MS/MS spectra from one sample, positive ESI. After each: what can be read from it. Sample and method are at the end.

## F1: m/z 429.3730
Very strong, over 70%:
429.3739 [C29H49O2+ precursor] / 165.0924 [C10H13O2+]
Medium, 10 to 30%:
163.1117 [C11H15O+] / 177.0938 / 205.1260 / 149.0972 [C10H13O+] / 187.1103 / 191.1081 [C12H15O2+] / 137.0967 [C9H13O+] / 289.2147 / 303.2332 [C20H31O2+]
Weak, up to 10%:
135.0824 / 166.0916 / 317.2456
Assignment: Ion formula C29H49O2+; adduct and structure open. Retention 525 s.

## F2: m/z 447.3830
Very strong, over 70%:
165.0916 [C10H13O2+] / 429.3730
Strong, 30 to 70%:
163.0742 / 135.0810 [C9H11O+] / 447.3875 [C29H51O3+ precursor]
Weak, up to 10%:
445.2432 / 107.0849 / 430.3826 / 205.1222 [C13H17O2+] / 139.0594 / 166.0954 / 153.0961 / 149.0964 [C10H13O+] / 151.0750
Assignment: Ion C29H51O3+, likely [M+H]+ of C29H50O3; structure open. Likely class: Prenol lipids. Retention 512 s.
Structure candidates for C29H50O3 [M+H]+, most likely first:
49% Tocopherylquinone, CC1=C(C)C(=O)C(CCC(C)(O)CCCC(C)CCCC(C)CCCC(C)C)=C(C)C1=O
8% CC1=C(C)C2(O)OC(C)(CCCC(C)CCCC(C)CCCC(C)C)CCC2=C(C)C1=O
7% Cc1c(O)c(C)c2c(c1CO)OC(C)(CCCC(C)CCCC(C)CCCC(C)C)CC2
4% CC1=C(C)C(=O)C2(CCC(C)CCCC(C)CCCC(C)CCCC(C)C)OC2(C)C1=O
3% CC1=C(C)C2=C(CCC(C)(CCCC(C)CCCC(C)CCCC(C)C)O2)C(C)(O)C1=O
29% other

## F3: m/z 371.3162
Very strong, over 70%:
129.0551 [C6H9O3+]
Strong, 30 to 70%:
147.0656 [C6H11O4+]
Medium, 10 to 30%:
101.0605 [C5H9O2+] / 111.0448 [C6H7O2+]
Weak, up to 10%:
130.0591 / 148.0688 / 113.1334 / 83.0509 / 241.1788
Assignment: [M+H]+ of Di(2-ethylhexyl) adipate (C22H42O4); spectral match. CCCCC(CC)COC(=O)CCCCC(=O)OCC(CC)CCCC. Compound class: Fatty Acyls. Retention 429 s.

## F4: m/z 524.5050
Very strong, over 70%:
264.2694 [C18H34N+]
Strong, 30 to 70%:
250.2532 [C17H32N+] / 506.4940 [C33H64NO2+]
Medium, 10 to 30%:
265.2708 / 508.5092 / 507.4932 / 488.4830 / 282.2800 [C18H36NO+] / 270.2804 [C17H36NO+] / 268.2619
Weak, up to 10%:
252.2667 / 251.2561 / 509.5098 / 476.4923
Assignment: Level 3: Cer 33:1;O2 | C33H65NO3 | [M+H]+. Retention 508 s.

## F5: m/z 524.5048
Very strong, over 70%:
264.2700 [C18H34N+] / 250.2547 [C17H32N+]
Strong, 30 to 70%:
506.4941 [C33H64NO2+]
Medium, 10 to 30%:
252.2669 / 265.2717 / 251.2570 / 282.2789
Weak, up to 10%:
508.5046 / 507.5068 / 524.5112 [C33H66NO3+ precursor] / 268.2702 / 238.2533 [C16H32N+] / 476.4865 / 488.4825
Assignment: Lipid: Cer 33:1;O2 (C33H65NO3, [M+H]+). Retention 507 s.

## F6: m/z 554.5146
Very strong, over 70%:
264.2694 [C18H34N+]
Strong, 30 to 70%:
518.4945 [C34H64NO2+] / 536.5047 [C34H66NO3+]
Medium, 10 to 30%:
312.2540 [C18H34NO3+] / 282.2799 [C18H36NO+] / 265.2726 / 252.2700 [C17H34N+] / 506.4926 / 519.4990 / 537.5098
Weak, up to 10%:
538.5192 / 205.1591 [C14H21O+] / 272.2571 / 330.2650 [C18H36NO4+]
Assignment: Ion C34H68NO4+, likely [M+H]+ of C34H67NO4; structure open. Likely class: Sphingolipids. Retention 502 s.

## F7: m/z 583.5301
Very strong, over 70%:
265.2535 [C18H33O+] / 283.2640 [C18H35O2+]
Strong, 30 to 70%:
299.2577
Medium, 10 to 30%:
247.2422 [C18H31+] / 266.2573 / 524.5040 / 284.2671 / 83.0863 [C6H11+] / 213.1847
Weak, up to 10%:
300.2620 / 566.5137 / 529.5022 / 199.1705 [C12H23O2+] / 97.1016 [C7H13+]
Assignment: Ion C36H71O5+, likely [M+H]+ of C36H70O5; structure open. Retention 504 s.
Structure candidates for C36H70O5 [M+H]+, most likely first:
7% 12-(12-hydroxyoctadecanoyloxy)octadecanoic acid, CCCCCCC(O)CCCCCCCCCCC(=O)OC(CCCCCC)CCCCCCCCCCC(=O)O
5% 12-(7-hydroxyoctadecanoyloxy)octadecanoic acid, CCCCCCCCCCCC(O)CCCCCC(=O)OC(CCCCCC)CCCCCCCCCCC(=O)O
3% 18-(18-hydroxyoctadecanoyloxy)octadecanoic acid, O=C(O)CCCCCCCCCCCCCCCCCOC(=O)CCCCCCCCCCCCCCCCCO
85% other

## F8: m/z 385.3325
Very strong, over 70%:
81.0708 [C6H9+] / 121.1012 [C9H13+] / 95.0855 [C7H11+] / 289.2904 [C21H37+] / 109.1025 [C8H13+] / 135.1176 [C10H15+] / 123.1172 [C9H15+]
Strong, 30 to 70%:
97.1015 [C7H13+] / 83.0856 [C6H11+] / 149.1324 [C11H17+] / 93.0712 [C7H9+] / 79.0542 [C6H7+] / 307.3025
Medium, 10 to 30%:
137.1339 [C10H17+]
Assignment: Ion C23H45O4+, likely [M+H]+ of C23H44O4; structure open. Likely class: Fatty Acyls. Retention 372 s.

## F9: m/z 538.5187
Very strong, over 70%:
264.2689 [C18H34N+]
Medium, 10 to 30%:
520.5101 [C34H66NO2+] / 282.2804 [C18H36NO+] / 265.2725 / 521.5110
Weak, up to 10%:
252.2676 / 502.4978 / 93.0699 / 283.2806 / 79.0559 / 266.2748 / 503.5067 / 538.5262 [C34H68NO3+ precursor] / 536.4954
Assignment: Level 3: Cer 18:1;O2/16:0 | C34H67NO3 | [M+H]+. Double-bond positions are not determined. Retention 522 s.

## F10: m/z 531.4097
Very strong, over 70%:
105.0011 [C3H5O2S+]
Strong, 30 to 70%:
345.2097
Medium, 10 to 30%:
123.0121 [C3H7O3S+] / 85.1023 [C6H13+] / 531.4078 [C30H59O5S+ precursor]
Weak, up to 10%:
291.1991 / 169.1945 / 273.1895 [C15H29O2S+] / 97.1023 [C7H13+] / 99.1168 [C7H15+] / 111.1172 [C8H15+] / 510.4851 / 113.1333 [C8H17+] / 77.0061 [C2H5OS+]
Assignment: [M+H]+ of C30H58O5S; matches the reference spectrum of CCCCCCCCCCCCOC(=O)CCSCCC(=O)OCCCCCCC(O)CCCCC. Chain, branch and double-bond positions are not determined. Class: Organic acids and derivatives > Carboxylic acids and derivatives. Retention 477 s.

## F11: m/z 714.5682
Very strong, over 70%:
414.3015 [C26H40NO3+]
Medium, 10 to 30%:
415.3054 / 339.2678
Weak, up to 10%:
119.0854 [C9H11+] / 149.1324 [C11H17+] / 211.1471 / 187.1507 / 161.1329 [C12H17+] / 321.2527 / 81.0714 / 213.1664 / 135.1189 / 177.1298 / 158.0821
Assignment: Ion C44H76NO6+, likely [M+H]+ of C44H75NO6; structure open. Likely class: Steroids and steroid derivatives. Retention 497 s.
Structure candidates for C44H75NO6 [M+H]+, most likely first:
10% CCCCCCCCC=CCCCCCCCC(=O)OC1CCC2(C)C(CCC3C2CC(O)C2(C)C(C(C)CCC(=O)NCC(=O)O)CCC32)C1 (in silico)
3% CCCCCCCCC=CCCCCCCCC(=O)OC1CC2C(CCC3CC(O)CCC32C)C2CCC(C(C)CCC(=O)NCC(=O)O)C12C (in silico)
87% other

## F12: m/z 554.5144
Very strong, over 70%:
264.2690 [C18H34N+]
Strong, 30 to 70%:
536.5048 [C34H66NO3+]
Medium, 10 to 30%:
518.4922 / 252.2694 [C17H34N+] / 282.2799 [C18H36NO+] / 265.2711 / 506.4937 [C33H64NO2+]
Weak, up to 10%:
519.4973 / 537.5089 / 312.2521 / 83.0870 / 82.0665 / 507.4998 / 538.5267
Assignment: Ion C34H68NO4+, likely [M+H]+ of C34H67NO4; structure open. Likely class: Organooxygen compounds. Retention 501 s.

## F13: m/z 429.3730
Very strong, over 70%:
429.3736 [C29H49O2+ precursor] / 165.0916 [C10H13O2+]
Medium, 10 to 30%:
177.0933 / 149.0953 / 163.1137 / 167.0726 / 81.0724 / 121.1008 [C9H13+] / 247.1713 / 135.0806 [C9H11O+]
Weak, up to 10%:
119.0887 / 107.0854 [C8H11+] / 205.1207 / 111.1181 [C8H15+]
Assignment: Ion formula C29H49O2+; adduct and structure open. Retention 510 s.

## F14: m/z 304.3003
Very strong, over 70%:
304.3014 [C21H38N+ precursor]
Strong, 30 to 70%:
80.0498 [C5H6N+]
Weak, up to 10%:
81.0331 / 287.2735 / 137.0937 / 93.0693 [C7H9+] / 97.0978 / 81.0710 [C6H9+] / 95.0892 / 95.0485 / 229.0769 / 192.0989 / 133.1006 / 237.1795
Assignment: Ion formula C21H38N+; adduct and structure open. Likely class: Pyridines and derivatives. Retention 381 s.

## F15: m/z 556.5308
Very strong, over 70%:
538.5208 [C34H68NO3+]
Strong, 30 to 70%:
556.5299 [C34H70NO4+ precursor] / 270.2794 [C17H36NO+] / 539.5240
Medium, 10 to 30%:
520.5093 / 252.2699 [C17H34N+]
Weak, up to 10%:
271.2822 / 268.2617 / 288.2891 / 95.0868 [C7H11+] / 286.2761 [C17H36NO2+] / 521.5106 / 81.0717 / 240.2681
Assignment: Ion C34H70NO4+, likely [M+H]+ of C34H69NO4; structure open. Likely class: Sphingolipids. Retention 480 s.

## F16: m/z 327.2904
Very strong, over 70%:
299.2584 [C18H35O3+]
Strong, 30 to 70%:
141.1274 [C9H17O+] / 263.2373 [C18H31O+]
Medium, 10 to 30%:
253.2546 [C17H33O+] / 81.0702 [C6H9+] / 281.2468 / 83.0871 / 245.2257 / 300.2610 / 123.1181 [C9H15+] / 107.0867 [C8H11+] / 109.1020 [C8H13+] / 97.1016 [C7H13+] / 235.2430 [C17H31+]
Assignment: Ion C20H39O3+, likely [M+H]+ of C20H38O3; structure open. Retention 386 s.
Structure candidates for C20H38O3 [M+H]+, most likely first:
25% ethyl 10-oxooctadecanoate, CCCCCCCCC(=O)CCCCCCCCC(=O)OCC
75% other

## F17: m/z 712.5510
Very strong, over 70%:
430.2965 [C26H40NO4+]
Strong, 30 to 70%:
355.2644 [C24H35O2+] / 309.2597 [C23H33+]
Medium, 10 to 30%:
431.2994 / 337.2545 [C24H33O+] / 145.1021 [C11H13+] / 712.5524 [C44H74NO6+ precursor] / 199.1490 [C15H19+] / 149.1332 [C11H17+] / 356.2679 / 412.2828 [C23H40O6+•]
Weak, up to 10%:
213.1632 / 310.2618 / 227.1438 [C16H19O+]
Assignment: Ion C44H74NO6+, likely [M+H]+ of C44H73NO6; structure open. Likely class: Steroids and steroid derivatives. Retention 478 s.
Structure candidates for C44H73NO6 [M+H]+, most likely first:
16% CCCCCCCCC=CCCCCCCCC(=O)OC1CCC2(C)C(CCC3C2CC(=O)C2(C)C(C(C)CCC(=O)NCC(=O)O)CCC32)C1 (in silico)
84% other

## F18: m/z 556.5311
Very strong, over 70%:
538.5206 [C34H68NO3+]
Strong, 30 to 70%:
556.5307 [C34H70NO4+ precursor] / 270.2799 [C17H36NO+] / 539.5241 / 252.2700 [C17H34N+]
Medium, 10 to 30%:
520.5097 [C34H66NO2+] / 288.2922 / 264.2690 [C18H34N+]
Weak, up to 10%:
271.2818 / 109.1049 / 81.0699 [C6H9+] / 553.3959 / 536.5122 / 554.3948
Assignment: Ion C34H70NO4+, likely [M+H]+ of C34H69NO4; structure open. Likely class: Sphingolipids. Retention 479 s.

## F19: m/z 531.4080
Very strong, over 70%:
105.0011 [C3H5O2S+]
Strong, 30 to 70%:
345.2103 [C18H33O4S+]
Medium, 10 to 30%:
123.0124 [C3H7O3S+] / 531.4092 [C30H59O5S+ precursor] / 510.4896 / 85.1018 [C6H13+] / 273.1898 [C15H29O2S+] / 291.1992 [C15H31O3S+]
Weak, up to 10%:
97.1021 [C7H13+] / 169.1965 [C12H25+] / 511.4915 / 99.1190 / 113.1333 [C8H17+] / 111.1166 [C8H15+]
Assignment: Level 2: C30H58O5S | [M+H]+ | OC(CCCCC)CCCCCCOC(=O)CCSCCC(=O)OCCCCCCCCCCCC The spectrum does not place double bonds or branches. Class: Carboxylic acids and derivatives. Retention 479 s.

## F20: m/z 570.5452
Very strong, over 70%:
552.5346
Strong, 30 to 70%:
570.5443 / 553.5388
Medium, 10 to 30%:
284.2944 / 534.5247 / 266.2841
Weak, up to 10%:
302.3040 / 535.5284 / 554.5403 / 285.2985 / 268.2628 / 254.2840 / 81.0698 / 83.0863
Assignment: No annotation. Retention 500 s.

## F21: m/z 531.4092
Very strong, over 70%:
105.0012 [C3H5O2S+]
Medium, 10 to 30%:
345.2104 [C18H33O4S+] / 123.0121 [C3H7O3S+] / 531.4094 [C30H59O5S+ precursor] / 85.1020 [C6H13+] / 291.1992 [C15H31O3S+] / 273.1876
Weak, up to 10%:
97.1019 [C7H13+] / 510.4912 / 111.1172 [C8H15+] / 169.1970 / 99.1170 [C7H15+] / 346.2140 / 113.1352
Assignment: [M+H]+ of C30H58O5S; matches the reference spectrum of CCCCCCCCCCCCOC(=O)CCSCCC(=O)OCCCCCCC(O)CCCCC. Branching and double-bond position are not determined by this spectrum. Belongs to Carboxylic acids and derivatives. Retention 478 s.

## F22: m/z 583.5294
Very strong, over 70%:
265.2532 [C18H33O+] / 283.2636 [C18H35O2+] / 299.2583
Medium, 10 to 30%:
247.2410 / 83.0862 [C6H11+] / 524.5048 / 121.1016 [C9H13+] / 81.0707 [C6H9+] / 284.2686 / 266.2567 / 566.5170 / 529.4927 / 97.1014 [C7H13+] / 95.0870
Assignment: Ion C36H71O5+, likely [M+H]+ of C36H70O5; structure open. Retention 505 s.
Structure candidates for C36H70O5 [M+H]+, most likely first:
7% 12-(12-hydroxyoctadecanoyloxy)octadecanoic acid, CCCCCCC(O)CCCCCCCCCCC(=O)OC(CCCCCC)CCCCCCCCCCC(=O)O
5% 12-(7-hydroxyoctadecanoyloxy)octadecanoic acid, CCCCCCCCCCCC(O)CCCCCC(=O)OC(CCCCCC)CCCCCCCCCCC(=O)O
3% 18-(18-hydroxyoctadecanoyloxy)octadecanoic acid, O=C(O)CCCCCCCCCCCCCCCCCOC(=O)CCCCCCCCCCCCCCCCCO
85% other

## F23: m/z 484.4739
Very strong, over 70%:
466.4628 [C30H60NO2+]
Strong, 30 to 70%:
284.2930
Medium, 10 to 30%:
467.4682 / 484.4715 [C30H62NO3+ precursor] / 200.2005 / 266.2870 / 302.3036
Weak, up to 10%:
285.2957 / 448.4541 [C30H58NO+] / 449.4560 / 254.2820 / 95.0846 / 482.4090 / 81.0704
Assignment: Cer 30:0;O2, C30H61NO3, [M+H]+ (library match). Only the total of carbons and double bonds is known. Compound class: ceramide. Retention 467 s.

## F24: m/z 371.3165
Very strong, over 70%:
129.0550 [C6H9O3+]
Strong, 30 to 70%:
147.0656 [C6H11O4+]
Medium, 10 to 30%:
101.0600 [C5H9O2+] / 111.0444 [C6H7O2+]
Weak, up to 10%:
130.0582 / 83.0497 / 113.1330 / 148.0695 / 241.1801 [C14H25O3+]
Assignment: Di(2-ethylhexyl) adipate, C22H42O4, [M+H]+, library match (level 2). SMILES CCCCC(CC)COC(=O)CCCCC(=O)OCC(CC)CCCC. Belongs to Fatty Acyls. Retention 430 s.

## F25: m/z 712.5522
Very strong, over 70%:
414.3003
Medium, 10 to 30%:
415.3058 / 339.2707 [C24H35O+]
Weak, up to 10%:
147.1180 [C11H15+] / 321.2582 / 215.1818 / 709.5922 / 201.1633 / 340.2742 / 416.3078 / 432.3140 / 76.0405 / 121.1036 / 217.1601
Assignment: Ion formula C44H74NO6+; adduct and structure open. Likely class: Steroids and steroid derivatives. Retention 470 s.

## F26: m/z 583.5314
Very strong, over 70%:
283.2641 [C18H35O2+] / 265.2542 [C18H33O+]
Strong, 30 to 70%:
299.2577
Medium, 10 to 30%:
266.2566 / 97.1017 [C7H13+] / 83.0859 [C6H11+] / 247.2426 [C18H31+] / 95.0868 [C7H11+] / 135.1176 [C10H15+] / 121.1019 [C9H13+] / 109.1016 [C8H13+] / 284.2691 / 529.5018 [C36H65O2+] / 111.1181 [C8H15+]
Assignment: Ion C36H71O5+, likely [M+H]+ of C36H70O5; structure open. Likely class: Fatty Acyls. Retention 503 s.
Structure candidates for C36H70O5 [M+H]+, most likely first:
13% 12-(12-hydroxyoctadecanoyloxy)octadecanoic acid, CCCCCCC(O)CCCCCCCCCCC(=O)OC(CCCCCC)CCCCCCCCCCC(=O)O
6% 12-(7-hydroxyoctadecanoyloxy)octadecanoic acid, CCCCCCCCCCCC(O)CCCCCC(=O)OC(CCCCCC)CCCCCCCCCCC(=O)O
81% other

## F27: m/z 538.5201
Very strong, over 70%:
264.2690 [C18H34N+]
Strong, 30 to 70%:
520.5090
Medium, 10 to 30%:
282.2791 / 265.2726 / 521.5128
Weak, up to 10%:
252.2711 / 502.4964 / 490.4955 / 283.2822 / 82.0662 / 503.5041 / 250.2522 / 81.0701
Assignment: Head-group and chain ions give ceramide: Cer 18:1;O2/16:0, C34H67NO3, [M+H]+. Retention 521 s.

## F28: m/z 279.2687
Very strong, over 70%:
279.2681 [C19H35O+ precursor]
Medium, 10 to 30%:
83.0504 [C5H7O+]
Weak, up to 10%:
263.2386 [C18H31O+] / 81.0704 [C6H9+] / 97.1015 [C7H13+] / 93.0702 [C7H9+] / 95.0853 [C7H11+] / 245.2193 / 183.1387 / 95.0502 [C6H7O+] / 163.1447 / 83.0857 [C6H11+] / 79.0539 [C6H7+] / 149.0280
Assignment: Ion formula C19H35O+; adduct and structure open. Retention 370 s.

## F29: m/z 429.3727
Very strong, over 70%:
429.3749 [C29H49O2+ precursor] / 165.0922 [C10H13O2+]
Medium, 10 to 30%:
163.1129 [C11H15O+] / 386.3547 / 205.1197 / 167.0714 / 149.0960 [C10H13O+]
Weak, up to 10%:
166.0935 / 385.3469 [C27H45O+] / 162.0658 / 136.0892 / 164.1171 / 96.0909 / 176.0780
Assignment: Ion formula C29H49O2+; adduct and structure open. Retention 518 s.

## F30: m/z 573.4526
Very strong, over 70%:
355.2642 [C24H35O2+]
Medium, 10 to 30%:
309.2601 / 337.2538 / 356.2688 / 245.1558 / 227.1463
Weak, up to 10%:
215.1809 [C16H23+] / 145.1020 [C11H13+] / 310.2594 / 201.1637 [C15H21+] / 147.1169 [C11H15+] / 123.0823 / 199.1469 / 107.0853 [C8H11+]
Assignment: Ion C36H61O5+, likely [M+H]+ of C36H60O5; structure open. Likely class: Steroids and steroid derivatives. Retention 452 s.
Structure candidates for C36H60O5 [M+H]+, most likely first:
9% CCCCCCCCCCCC(=O)OC1CCC2(C)C(CCC3C2CC(=O)C2(C)C(C(C)CCC(=O)O)CCC32)C1 (in silico)
4% CCCCCCCCCCCC(=O)OC(=O)CCC(C)C1CCC2C3CCC4CC(O)CCC4(C)C3CC(=O)C12C (in silico)
87% other

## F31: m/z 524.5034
Very strong, over 70%:
264.2695 [C18H34N+]
Strong, 30 to 70%:
506.4934
Medium, 10 to 30%:
265.2725
Weak, up to 10%:
507.4945 / 282.2795 [C18H36NO+] / 250.2518 / 476.4760 / 252.2697 [C17H34N+] / 236.2372 / 283.2815 / 488.4968 / 81.0718 / 95.0867 / 253.2744
Assignment: ceramide; Cer 18:1;O2/15:0; C33H65NO3; [M+H]+. Retention 501 s.

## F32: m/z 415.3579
Very strong, over 70%:
151.0763 [C9H11O2+]
Medium, 10 to 30%:
177.0902 / 205.1242 / 415.3622 [C28H47O2+ precursor] / 191.1074 [C12H15O2+] / 152.0781
Weak, up to 10%:
149.0973 [C10H13O+] / 85.1018 [C6H13+] / 135.0819 [C9H11O+] / 206.1257 / 201.1291 [C14H17O+] / 165.0901 / 81.0705 [C6H9+] / 219.1396 [C14H19O2+]
Assignment: Ion formula C28H47O2+; adduct and structure open. Retention 483 s.
Structure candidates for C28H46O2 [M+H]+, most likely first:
15% CC(C)=CCCC(C)CCCC(C)CCCC1(C)CCc2cc(O)c(C)c(C)c2O1
7% CC(C)=CCCC(C)CCCC(C)CCCC1(C)CCc2c(C)c(O)cc(C)c2O1
78% other

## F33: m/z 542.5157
Very strong, over 70%:
524.5062 [C33H66NO3+]
Strong, 30 to 70%:
542.5180 [C33H68NO4+ precursor] / 270.2800 [C17H36NO+]
Medium, 10 to 30%:
525.5091 / 506.4936
Weak, up to 10%:
252.2695 [C17H34N+] / 142.0278 / 288.2898 / 95.0860 [C7H11+] / 507.5023 / 254.2485 [C16H32NO+] / 272.2593 / 526.5148 / 289.2893
Assignment: Ion C33H68NO4+, likely [M+H]+ of C33H67NO4; structure open. Likely class: Sphingolipids. Retention 473 s.

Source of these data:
Organism: Homo sapiens
MS platform: maXis
Study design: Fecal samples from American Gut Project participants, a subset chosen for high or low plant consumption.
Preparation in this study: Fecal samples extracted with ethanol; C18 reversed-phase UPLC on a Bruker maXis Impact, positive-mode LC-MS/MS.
Extract: ethanol
Material: feces
Method: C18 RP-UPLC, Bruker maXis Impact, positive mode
Data set: AGP high/low plant consumption subset
Keywords: fecal, human
MassIVE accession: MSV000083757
